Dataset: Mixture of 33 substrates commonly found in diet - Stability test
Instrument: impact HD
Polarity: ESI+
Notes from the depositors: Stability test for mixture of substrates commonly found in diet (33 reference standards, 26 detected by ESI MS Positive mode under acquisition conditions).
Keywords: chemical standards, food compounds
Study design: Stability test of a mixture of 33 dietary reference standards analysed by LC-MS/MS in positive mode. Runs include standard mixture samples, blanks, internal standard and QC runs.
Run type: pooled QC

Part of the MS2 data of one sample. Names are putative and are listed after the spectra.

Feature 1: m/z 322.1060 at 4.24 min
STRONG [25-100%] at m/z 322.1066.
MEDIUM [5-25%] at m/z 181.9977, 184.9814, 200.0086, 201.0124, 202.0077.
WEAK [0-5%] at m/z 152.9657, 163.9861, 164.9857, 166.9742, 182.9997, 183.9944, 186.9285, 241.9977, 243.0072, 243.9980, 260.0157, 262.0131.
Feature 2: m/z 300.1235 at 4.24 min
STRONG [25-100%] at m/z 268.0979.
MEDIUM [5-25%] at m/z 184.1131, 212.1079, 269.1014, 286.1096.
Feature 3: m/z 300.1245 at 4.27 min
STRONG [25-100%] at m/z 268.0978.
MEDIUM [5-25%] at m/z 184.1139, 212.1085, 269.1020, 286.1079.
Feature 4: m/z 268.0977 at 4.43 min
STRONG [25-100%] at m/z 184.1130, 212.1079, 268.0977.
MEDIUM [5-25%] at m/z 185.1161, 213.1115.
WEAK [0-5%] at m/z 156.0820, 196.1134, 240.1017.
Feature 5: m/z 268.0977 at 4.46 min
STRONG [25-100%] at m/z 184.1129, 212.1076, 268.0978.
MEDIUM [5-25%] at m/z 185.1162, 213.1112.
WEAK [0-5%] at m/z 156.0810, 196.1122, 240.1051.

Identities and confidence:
1 (322.1060): Ion C17H17NNaO4+, likely [M+Na]+ of C17H17NO4; structure open. Another ion of the same compound would help confirm this.
Peak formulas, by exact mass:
322.1066 C17H17NNaO4+ precursor
200.0086 C9H5NaO4+•
2 (300.1235): Ion C17H18NO4+, likely [M+H]+ of C17H17NO4; structure open. Class: Coumarins and derivatives.
Peak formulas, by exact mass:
286.1096 C16H16NO4+
268.0979 C16H14NO3+
212.1079 C14H14NO+
184.1131 C13H14N+
Ranked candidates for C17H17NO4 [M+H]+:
COC(=O)c1cc2cc3c4c(c2oc1=O)CCCN4CCC3 (in silico) (20%)
other (80%)
3 (300.1245): Ion C17H18NO4+, likely [M+H]+ of C17H17NO4; structure open. Class: Coumarins and derivatives.
Peak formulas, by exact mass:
286.1079 C16H16NO4+
268.0978 C16H14NO3+
212.1085 C14H14NO+
184.1139 C13H14N+
Ranked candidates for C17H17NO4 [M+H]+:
COC(=O)c1cc2cc3c4c(c2oc1=O)CCCN4CCC3 (in silico) (20%)
other (80%)
4 (268.0977): Ion formula C16H14NO3+; adduct and structure open. Class: Coumarins and derivatives. May be an in-source fragment. Estimated probability 0.99.
Peak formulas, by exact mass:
268.0977 C16H14NO3+ precursor
212.1079 C14H14NO+
184.1130 C13H14N+
5 (268.0977): Ion formula C16H14NO3+; adduct and structure open. Class: Coumarins and derivatives. May be an in-source fragment.
Peak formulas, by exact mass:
268.0978 C16H14NO3+ precursor
212.1076 C14H14NO+
184.1129 C13H14N+
156.0810 C11H10N+
